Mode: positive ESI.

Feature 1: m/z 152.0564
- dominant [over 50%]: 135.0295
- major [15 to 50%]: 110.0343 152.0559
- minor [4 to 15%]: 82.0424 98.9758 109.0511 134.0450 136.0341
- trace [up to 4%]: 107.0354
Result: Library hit: guanine; C5H5N5O; [M+H]+; Nc1nc(=O)c2[nH]cnc2[nH]1. Ambiguous: Isoguanine (Nc1nc(=O)[nH]c2nc[nH]c12) fits too. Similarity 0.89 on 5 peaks. RT 0.6 min.
Assigned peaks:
  109.0511 = C4H5N4+ loss of HNCO
  110.0343 = C4H4N3O+ loss of CH2N2
  134.0450 = C5H4N5+ loss of H2O
  135.0295 = C5H3N4O+ loss of NH3
  152.0559 = C5H6N5O+ precursor

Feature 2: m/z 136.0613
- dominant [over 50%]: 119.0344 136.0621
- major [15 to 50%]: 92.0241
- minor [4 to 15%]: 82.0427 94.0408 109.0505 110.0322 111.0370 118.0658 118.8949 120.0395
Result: Adenine, C5H5N5, [M+H]+, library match (level 2). SMILES Nc1ncnc2[nH]cnc12. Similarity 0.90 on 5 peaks. RT 0.6 min.
Assigned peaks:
  92.0241 = C4H2N3+ loss of CH4N2
  94.0408 = C4H4N3+ loss of CH2N2
  109.0505 = C4H5N4+ loss of HCN
  119.0344 = C5H3N4+ loss of NH3
  136.0621 = C5H6N5+ precursor

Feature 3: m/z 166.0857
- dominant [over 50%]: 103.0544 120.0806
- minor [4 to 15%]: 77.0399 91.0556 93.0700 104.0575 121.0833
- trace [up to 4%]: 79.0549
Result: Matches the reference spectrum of Phenylalanine. Formula C9H11NO2, ion [M+H]+, structure NC(Cc1ccccc1)C(=O)O. Belongs to Organic acids and derivatives > Carboxylic acids and derivatives. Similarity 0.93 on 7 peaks. RT 0.6 min.
Assigned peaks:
  79.0549 = C6H7+ loss of C3H5NO2
  93.0700 = C7H9+ loss of C2H3NO2
  103.0544 = C8H7+ loss of CH5NO2
  120.0806 = C8H10N+ phenylalanine immonium

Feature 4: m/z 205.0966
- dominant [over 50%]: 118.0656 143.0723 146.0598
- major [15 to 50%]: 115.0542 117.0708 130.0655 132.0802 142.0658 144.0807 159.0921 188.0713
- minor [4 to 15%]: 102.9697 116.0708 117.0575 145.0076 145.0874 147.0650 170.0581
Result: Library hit: Tryptophan; C11H12N2O2; [M+H]+; c12ccccc1c(CC(N)C(=O)O)c[nH]2. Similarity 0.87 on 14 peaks. RT 0.7 min.
Assigned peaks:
  115.0542 = C9H7+ loss of C2H6N2O2
  117.0575 = C8H7N+•
  117.0708 = C9H9+ loss of C2H4N2O2
  118.0656 = C8H8N+ loss of C3H5NO2
  130.0655 = C9H8N+ indolylmethyl (quinolinium)
  132.0802 = C9H10N+ loss of C2H3NO2
  142.0658 = C10H8N+ loss of CH5NO2
  143.0723 = C10H9N+•
  144.0807 = C10H10N+ loss of CH3NO2
  146.0598 = C9H8NO+ loss of C2H5NO
  159.0921 = C10H11N2+ tryptophan immonium
  188.0713 = C11H10NO2+ loss of NH3

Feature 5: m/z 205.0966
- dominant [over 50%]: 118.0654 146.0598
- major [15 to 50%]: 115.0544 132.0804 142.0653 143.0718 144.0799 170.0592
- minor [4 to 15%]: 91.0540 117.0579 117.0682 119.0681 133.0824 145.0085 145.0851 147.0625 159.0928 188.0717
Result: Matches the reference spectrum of Tryptophan. Formula C11H12N2O2, ion [M+H]+, structure NC(Cc1c[nH]c2ccccc12)C(=O)O. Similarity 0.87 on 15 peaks. RT 0.7 min.
Assigned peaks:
  91.0540 = C7H7+
  115.0544 = C9H7+ loss of C2H6N2O2
  117.0579 = C8H7N+•
  118.0654 = C8H8N+ loss of C3H5NO2
  132.0804 = C9H10N+ loss of C2H3NO2
  142.0653 = C10H8N+ loss of CH5NO2
  143.0718 = C10H9N+•
  144.0799 = C10H10N+ loss of CH3NO2
  146.0598 = C9H8NO+ loss of C2H5NO
  170.0592 = C11H8NO+ loss of H2O + NH3

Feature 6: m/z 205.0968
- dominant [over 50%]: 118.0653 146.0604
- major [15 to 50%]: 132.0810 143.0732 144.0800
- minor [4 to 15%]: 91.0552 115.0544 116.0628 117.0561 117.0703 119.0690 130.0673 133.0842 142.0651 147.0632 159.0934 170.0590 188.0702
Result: [M+H]+, C11H12N2O2, NC(Cc1c[nH]c2ccccc12)C(=O)O, Tryptophan [level 2]. (Organoheterocyclic compounds / Indoles and derivatives). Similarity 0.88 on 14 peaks. RT 0.7 min.
Assigned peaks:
  91.0552 = C7H7+
  115.0544 = C9H7+ loss of C2H6N2O2
  117.0561 = C8H7N+•
  117.0703 = C9H9+ loss of C2H4N2O2
  118.0653 = C8H8N+ loss of C3H5NO2
  132.0810 = C9H10N+ loss of C2H3NO2
  142.0651 = C10H8N+ loss of CH5NO2
  143.0732 = C10H9N+•
  144.0800 = C10H10N+ loss of CH3NO2
  146.0604 = C9H8NO+ loss of C2H5NO
  170.0590 = C11H8NO+ loss of H2O + NH3
  188.0702 = C11H10NO2+ loss of NH3

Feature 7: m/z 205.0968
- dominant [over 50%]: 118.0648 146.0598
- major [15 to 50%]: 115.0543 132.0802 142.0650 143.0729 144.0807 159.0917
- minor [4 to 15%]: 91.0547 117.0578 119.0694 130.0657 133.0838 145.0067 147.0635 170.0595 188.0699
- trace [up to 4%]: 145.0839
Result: [M+H]+ of Tryptophan (C11H12N2O2); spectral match. NC(Cc1c[nH]c2ccccc12)C(=O)O. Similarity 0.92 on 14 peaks. RT 1.0 min.
Assigned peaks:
  91.0547 = C7H7+
  115.0543 = C9H7+ loss of C2H6N2O2
  117.0578 = C8H7N+•
  118.0648 = C8H8N+ loss of C3H5NO2
  130.0657 = C9H8N+ indolylmethyl (quinolinium)
  132.0802 = C9H10N+ loss of C2H3NO2
  142.0650 = C10H8N+ loss of CH5NO2
  143.0729 = C10H9N+•
  144.0807 = C10H10N+ loss of CH3NO2
  146.0598 = C9H8NO+ loss of C2H5NO
  159.0917 = C10H11N2+ tryptophan immonium
  170.0595 = C11H8NO+ loss of H2O + NH3
  188.0699 = C11H10NO2+ loss of NH3

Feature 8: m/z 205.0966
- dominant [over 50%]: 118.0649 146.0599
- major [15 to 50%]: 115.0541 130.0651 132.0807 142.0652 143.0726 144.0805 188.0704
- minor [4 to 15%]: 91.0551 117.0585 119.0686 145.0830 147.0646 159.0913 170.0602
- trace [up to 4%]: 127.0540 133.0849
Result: Putatively Tryptophan (C11H12N2O2, [M+H]+): NC(Cc1c[nH]c2ccccc12)C(=O)O. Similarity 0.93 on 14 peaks. RT 1.0 min.
Assigned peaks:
  91.0551 = C7H7+
  115.0541 = C9H7+ loss of C2H6N2O2
  118.0649 = C8H8N+ loss of C3H5NO2
  127.0540 = C10H7+ loss of CH6N2O2
  130.0651 = C9H8N+ indolylmethyl (quinolinium)
  132.0807 = C9H10N+ loss of C2H3NO2
  142.0652 = C10H8N+ loss of CH5NO2
  143.0726 = C10H9N+•
  144.0805 = C10H10N+ loss of CH3NO2
  146.0599 = C9H8NO+ loss of C2H5NO
  159.0913 = C10H11N2+ tryptophan immonium
  170.0602 = C11H8NO+ loss of H2O + NH3
  188.0704 = C11H10NO2+ loss of NH3

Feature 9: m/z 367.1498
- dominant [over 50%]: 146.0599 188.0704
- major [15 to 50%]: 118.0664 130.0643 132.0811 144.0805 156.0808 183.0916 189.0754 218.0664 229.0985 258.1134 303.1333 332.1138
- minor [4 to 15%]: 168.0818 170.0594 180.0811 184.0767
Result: Formula C17H22N2O7, ion [M+H]+. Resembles 1-beta-D-Glucopyranosyl-L-tryptophan (OC1C(O)C(CO)OC(n2cc(CC(N)C(=O)O)c3ccccc32)C1O) but not peak for peak; possibly an isomer. Compound class: Nucleosides, nucleotides, and analogues / Nucleoside and nucleotide analogues. RT 1.2 min.
Assigned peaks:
  130.0643 = C9H8N+
  132.0811 = C9H10N+
  144.0805 = C10H10N+
  146.0599 = C9H8NO+
  156.0808 = C11H10N+
  170.0594 = C11H8NO+
  180.0811 = C13H10N+
  183.0916 = C12H11N2+
  188.0704 = C11H10NO2+
  218.0664 = C8H12NO6+
  258.1134 = C15H16NO3+
  303.1333 = C16H19N2O4+ loss of CH2O2 + H2O
  332.1138 = C17H18NO6+ loss of H2O + NH3

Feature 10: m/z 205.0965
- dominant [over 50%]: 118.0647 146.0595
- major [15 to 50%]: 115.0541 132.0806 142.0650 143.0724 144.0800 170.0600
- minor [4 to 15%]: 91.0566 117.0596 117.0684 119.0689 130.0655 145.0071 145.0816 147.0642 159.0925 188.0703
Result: [M+H]+ of Tryptophan (C11H12N2O2); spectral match. NC(Cc1c[nH]c2ccccc12)C(=O)O. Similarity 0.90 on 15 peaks. RT 1.3 min.
Assigned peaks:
  115.0541 = C9H7+ loss of C2H6N2O2
  118.0647 = C8H8N+ loss of C3H5NO2
  130.0655 = C9H8N+ indolylmethyl (quinolinium)
  132.0806 = C9H10N+ loss of C2H3NO2
  142.0650 = C10H8N+ loss of CH5NO2
  143.0724 = C10H9N+•
  144.0800 = C10H10N+ loss of CH3NO2
  146.0595 = C9H8NO+ loss of C2H5NO
  159.0925 = C10H11N2+ tryptophan immonium
  170.0600 = C11H8NO+ loss of H2O + NH3
  188.0703 = C11H10NO2+ loss of NH3

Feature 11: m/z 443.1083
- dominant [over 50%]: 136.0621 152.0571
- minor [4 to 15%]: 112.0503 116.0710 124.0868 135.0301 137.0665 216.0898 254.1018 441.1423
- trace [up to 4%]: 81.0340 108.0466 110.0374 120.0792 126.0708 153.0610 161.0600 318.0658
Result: Unassigned. RT 2.0 min.

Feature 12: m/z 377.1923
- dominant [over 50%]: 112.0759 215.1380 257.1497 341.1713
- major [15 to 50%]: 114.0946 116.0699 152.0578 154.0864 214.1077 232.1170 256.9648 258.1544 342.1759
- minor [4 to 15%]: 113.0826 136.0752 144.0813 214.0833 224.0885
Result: Ion C16H29N2O8+, likely [M+H]+ of C16H28N2O8; structure open. Likely class: Carboxylic acids and derivatives. (p = 0.93). RT 2.3 min.
Assigned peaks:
  112.0759 = C6H10NO+
  116.0699 = C5H10NO2+
  136.0752 = C8H10NO+
  144.0813 = C10H10N+
  152.0578 = C7H8N2O2+•
  154.0864 = C8H12NO2+
  214.0833 = C10H14O5+•
  214.1077 = C10H16NO4+
  215.1380 = C10H19N2O3+
  232.1170 = C10H18NO5+
  257.1497 = C12H21N2O4+
  341.1713 = C16H25N2O6+ loss of 2 H2O
Chance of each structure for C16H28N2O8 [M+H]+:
  CC(C)C(NC(=O)C1CCCN1CC1(O)OC(CO)C(O)C1O)C(=O)O (in silico): 0.12
  CC(C)C(NC(=O)C1CCCN1CC(=O)C(O)C(O)C(O)CO)C(=O)O (in silico): 0.07
  none of these: 0.81

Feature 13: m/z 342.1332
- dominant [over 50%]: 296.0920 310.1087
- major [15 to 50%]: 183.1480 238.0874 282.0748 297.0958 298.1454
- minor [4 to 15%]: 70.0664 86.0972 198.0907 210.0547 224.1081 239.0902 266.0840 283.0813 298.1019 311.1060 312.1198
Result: The ion is C19H20NO5+. (p = 0.98). RT 2.6 min.
Assigned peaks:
  86.0972 = C5H12N+
  198.0907 = C13H12NO+
  210.0547 = C13H8NO2+
  224.1081 = C15H14NO+
  238.0874 = C15H12NO2+
  282.0748 = C16H12NO4+ loss of C3H8O
  296.0920 = C17H14NO4+ loss of C2H6O
  298.1454 = C18H20NO3+ loss of CO2
  310.1087 = C18H16NO4+ loss of CH4O

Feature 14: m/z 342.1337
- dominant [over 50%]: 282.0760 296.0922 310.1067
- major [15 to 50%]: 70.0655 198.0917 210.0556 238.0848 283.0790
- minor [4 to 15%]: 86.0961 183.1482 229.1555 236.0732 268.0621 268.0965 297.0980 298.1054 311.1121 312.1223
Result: The ion is C19H20NO5+. (p = 0.98). RT 2.7 min.
Assigned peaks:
  70.0655 = C4H8N+
  86.0961 = C5H12N+
  198.0917 = C13H12NO+
  210.0556 = C13H8NO2+
  238.0848 = C15H12NO2+
  268.0965 = C16H14NO3+ loss of C3H6O2
  282.0760 = C16H12NO4+ loss of C3H8O
  296.0922 = C17H14NO4+ loss of C2H6O
  298.1054 = C17H16NO4+ loss of C2H4O
  310.1067 = C18H16NO4+ loss of CH4O
  312.1223 = C18H18NO4+ loss of CH2O

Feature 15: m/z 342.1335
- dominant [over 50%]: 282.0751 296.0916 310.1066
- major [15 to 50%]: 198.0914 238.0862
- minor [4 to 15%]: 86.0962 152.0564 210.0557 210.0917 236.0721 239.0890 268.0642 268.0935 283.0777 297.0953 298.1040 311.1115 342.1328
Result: The ion is C19H20NO5+. (p = 0.98). RT 2.8 min.
Assigned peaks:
  86.0962 = C5H12N+
  198.0914 = C13H12NO+
  210.0557 = C13H8NO2+
  210.0917 = C14H12NO+
  238.0862 = C15H12NO2+
  282.0751 = C16H12NO4+ loss of C3H8O
  296.0916 = C17H14NO4+ loss of C2H6O
  310.1066 = C18H16NO4+ loss of CH4O
  342.1328 = C19H20NO5+ precursor

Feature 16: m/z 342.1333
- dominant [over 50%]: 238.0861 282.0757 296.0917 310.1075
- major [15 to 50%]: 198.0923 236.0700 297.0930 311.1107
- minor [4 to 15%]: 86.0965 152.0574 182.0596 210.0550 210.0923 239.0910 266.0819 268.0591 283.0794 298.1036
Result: The ion is C19H20NO5+. (p = 0.98). RT 2.8 min.
Assigned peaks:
  86.0965 = C5H12N+
  182.0596 = C12H8NO+
  198.0923 = C13H12NO+
  210.0550 = C13H8NO2+
  210.0923 = C14H12NO+
  236.0700 = C15H10NO2+
  238.0861 = C15H12NO2+
  266.0819 = C16H12NO3+ loss of C3H8O2
  268.0591 = C15H10NO4+ loss of C4H10O
  282.0757 = C16H12NO4+ loss of C3H8O
  296.0917 = C17H14NO4+ loss of C2H6O
  310.1075 = C18H16NO4+ loss of CH4O

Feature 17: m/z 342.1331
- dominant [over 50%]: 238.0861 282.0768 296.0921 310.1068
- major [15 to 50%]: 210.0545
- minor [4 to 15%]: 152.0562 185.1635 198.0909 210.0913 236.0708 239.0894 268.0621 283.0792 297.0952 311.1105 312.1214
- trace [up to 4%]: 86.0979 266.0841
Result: The ion is C19H20NO5+. (p = 0.98). RT 2.8 min.
Assigned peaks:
  152.0562 = C4H10NO5+
  198.0909 = C13H12NO+
  210.0545 = C13H8NO2+
  210.0913 = C14H12NO+
  236.0708 = C15H10NO2+
  238.0861 = C15H12NO2+
  282.0768 = C16H12NO4+ loss of C3H8O
  296.0921 = C17H14NO4+ loss of C2H6O
  310.1068 = C18H16NO4+ loss of CH4O
  312.1214 = C18H18NO4+ loss of CH2O

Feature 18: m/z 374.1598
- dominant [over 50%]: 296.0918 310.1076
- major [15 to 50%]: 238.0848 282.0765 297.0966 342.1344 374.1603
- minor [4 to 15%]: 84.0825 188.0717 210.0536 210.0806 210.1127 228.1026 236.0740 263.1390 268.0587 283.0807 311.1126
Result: Ion C20H24NO6+, likely [M+H]+ of C20H23NO6; structure open. (p = 0.91). RT 2.9 min.
Assigned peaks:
  210.0536 = C13H8NO2+
  210.1127 = C11H16NO3+
  228.1026 = C14H14NO2+
  238.0848 = C15H12NO2+
  296.0918 = C17H14NO4+ loss of C3H10O2
  310.1076 = C18H16NO4+ loss of C2H8O2
  342.1344 = C19H20NO5+ loss of CH4O
  374.1603 = C20H24NO6+ precursor

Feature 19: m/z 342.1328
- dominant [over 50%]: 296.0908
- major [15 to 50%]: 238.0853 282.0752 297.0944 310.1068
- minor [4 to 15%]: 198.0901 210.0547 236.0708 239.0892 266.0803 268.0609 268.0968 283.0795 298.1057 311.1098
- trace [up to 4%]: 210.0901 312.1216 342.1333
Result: The ion is C19H20NO5+. (p = 0.98). RT 3.0 min.
Assigned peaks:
  198.0901 = C13H12NO+
  210.0547 = C13H8NO2+
  236.0708 = C15H10NO2+
  238.0853 = C15H12NO2+
  266.0803 = C16H12NO3+ loss of C3H8O2
  268.0609 = C15H10NO4+ loss of C4H10O
  268.0968 = C16H14NO3+ loss of C3H6O2
  282.0752 = C16H12NO4+ loss of C3H8O
  296.0908 = C17H14NO4+ loss of C2H6O
  298.1057 = C17H16NO4+ loss of C2H4O
  310.1068 = C18H16NO4+ loss of CH4O
  342.1333 = C19H20NO5+ precursor

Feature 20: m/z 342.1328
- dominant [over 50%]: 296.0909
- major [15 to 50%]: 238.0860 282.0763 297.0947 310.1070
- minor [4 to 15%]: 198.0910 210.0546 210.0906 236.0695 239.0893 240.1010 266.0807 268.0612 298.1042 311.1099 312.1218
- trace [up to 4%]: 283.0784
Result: The ion is C19H20NO5+. (p = 0.98). RT 3.0 min.
Assigned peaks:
  198.0910 = C13H12NO+
  210.0546 = C13H8NO2+
  210.0906 = C14H12NO+
  236.0695 = C15H10NO2+
  238.0860 = C15H12NO2+
  240.1010 = C15H14NO2+
  266.0807 = C16H12NO3+ loss of C3H8O2
  268.0612 = C15H10NO4+ loss of C4H10O
  282.0763 = C16H12NO4+ loss of C3H8O
  296.0909 = C17H14NO4+ loss of C2H6O
  310.1070 = C18H16NO4+ loss of CH4O
  312.1218 = C18H18NO4+ loss of CH2O

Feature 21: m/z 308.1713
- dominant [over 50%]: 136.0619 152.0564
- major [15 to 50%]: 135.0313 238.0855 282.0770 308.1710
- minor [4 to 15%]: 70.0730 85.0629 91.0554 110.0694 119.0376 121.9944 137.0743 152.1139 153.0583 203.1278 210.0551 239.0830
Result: Unknown. RT 3.1 min.

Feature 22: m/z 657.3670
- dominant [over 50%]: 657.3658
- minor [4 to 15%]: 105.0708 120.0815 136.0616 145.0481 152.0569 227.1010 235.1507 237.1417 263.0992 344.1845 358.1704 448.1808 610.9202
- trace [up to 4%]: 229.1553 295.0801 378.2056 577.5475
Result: Unassigned. RT 3.1 min.

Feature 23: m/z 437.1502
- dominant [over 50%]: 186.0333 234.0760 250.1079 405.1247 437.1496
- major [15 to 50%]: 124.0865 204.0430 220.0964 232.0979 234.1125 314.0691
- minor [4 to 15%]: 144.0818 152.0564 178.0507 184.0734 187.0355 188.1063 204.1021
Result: Ion C19H25N4O6S+, likely [M+H]+ of C19H24N4O6S; structure open. (p = 0.93). RT 3.2 min.
Assigned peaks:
  124.0865 = C6H10N3+
  178.0507 = C9H8NO3+
  188.1063 = C12H14NO+
  204.1021 = C12H14NO2+
  220.0964 = C12H14NO3+
  232.0979 = C13H14NO3+
  234.0760 = C12H12NO4+
  234.1125 = C13H16NO3+
  250.1079 = C13H16NO4+
  314.0691 = C13H16NO6S+
  405.1247 = C18H21N4O5S+ loss of CH4O
  437.1496 = C19H25N4O6S+ precursor

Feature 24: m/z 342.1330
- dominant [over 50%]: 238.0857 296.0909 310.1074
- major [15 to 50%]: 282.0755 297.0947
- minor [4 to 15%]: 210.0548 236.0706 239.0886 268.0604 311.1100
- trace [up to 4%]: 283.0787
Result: The ion is C19H20NO5+. (p = 0.98). RT 3.3 min.
Assigned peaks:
  210.0548 = C13H8NO2+
  236.0706 = C15H10NO2+
  238.0857 = C15H12NO2+
  268.0604 = C15H10NO4+ loss of C4H10O
  282.0755 = C16H12NO4+ loss of C3H8O
  296.0909 = C17H14NO4+ loss of C2H6O
  310.1074 = C18H16NO4+ loss of CH4O

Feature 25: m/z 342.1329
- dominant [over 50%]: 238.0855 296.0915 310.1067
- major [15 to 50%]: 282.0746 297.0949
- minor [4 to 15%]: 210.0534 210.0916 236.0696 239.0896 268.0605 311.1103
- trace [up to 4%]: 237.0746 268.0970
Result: The ion is C19H20NO5+. (p = 0.98). RT 3.3 min.
Assigned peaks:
  210.0534 = C13H8NO2+
  210.0916 = C14H12NO+
  236.0696 = C15H10NO2+
  238.0855 = C15H12NO2+
  268.0605 = C15H10NO4+ loss of C4H10O
  282.0746 = C16H12NO4+ loss of C3H8O
  296.0915 = C17H14NO4+ loss of C2H6O
  310.1067 = C18H16NO4+ loss of CH4O

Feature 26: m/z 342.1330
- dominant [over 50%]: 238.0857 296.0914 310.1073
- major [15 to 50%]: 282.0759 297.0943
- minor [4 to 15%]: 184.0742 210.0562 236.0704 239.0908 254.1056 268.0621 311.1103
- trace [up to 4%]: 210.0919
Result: The ion is C19H20NO5+. (p = 0.98). RT 3.3 min.
Assigned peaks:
  236.0704 = C15H10NO2+
  238.0857 = C15H12NO2+
  282.0759 = C16H12NO4+ loss of C3H8O
  296.0914 = C17H14NO4+ loss of C2H6O
  310.1073 = C18H16NO4+ loss of CH4O

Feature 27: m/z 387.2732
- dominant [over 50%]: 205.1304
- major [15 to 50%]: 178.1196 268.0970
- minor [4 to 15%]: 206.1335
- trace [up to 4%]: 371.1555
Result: The ion is C20H36N4NaO2+. (p = 0.98). RT 3.4 min.
Assigned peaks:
  178.1196 = C9H17NNaO+
  205.1304 = C10H18N2NaO+

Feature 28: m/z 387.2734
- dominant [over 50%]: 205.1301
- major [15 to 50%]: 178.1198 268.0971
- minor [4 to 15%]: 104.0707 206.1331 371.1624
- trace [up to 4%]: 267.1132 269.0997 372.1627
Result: The ion is C20H36N4NaO2+. (p = 0.98). RT 3.4 min.
Assigned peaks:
  104.0707 = C4H10NO2+
  178.1198 = C9H17NNaO+
  205.1301 = C10H18N2NaO+

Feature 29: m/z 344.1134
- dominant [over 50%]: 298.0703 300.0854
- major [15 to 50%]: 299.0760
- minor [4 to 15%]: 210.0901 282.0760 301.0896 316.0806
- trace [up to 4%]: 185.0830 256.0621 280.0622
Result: The ion is C18H18NO6+. (p = 0.92). RT 3.6 min.
Assigned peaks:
  210.0901 = C14H12NO+
  282.0760 = C16H12NO4+ loss of C2H6O2
  298.0703 = C16H12NO5+ loss of C2H6O
  300.0854 = C16H14NO5+ loss of C2H4O
  316.0806 = C16H14NO6+ loss of C2H4

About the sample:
Mass spectrometer: impact
Preparation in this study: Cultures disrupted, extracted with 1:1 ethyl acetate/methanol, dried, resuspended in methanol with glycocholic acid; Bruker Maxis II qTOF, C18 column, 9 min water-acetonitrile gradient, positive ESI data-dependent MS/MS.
Time: 72 h
Medium: Soothill artificial sputum medium
Setting: static 24-well plate, 37 C
Run type: medium control
Dataset: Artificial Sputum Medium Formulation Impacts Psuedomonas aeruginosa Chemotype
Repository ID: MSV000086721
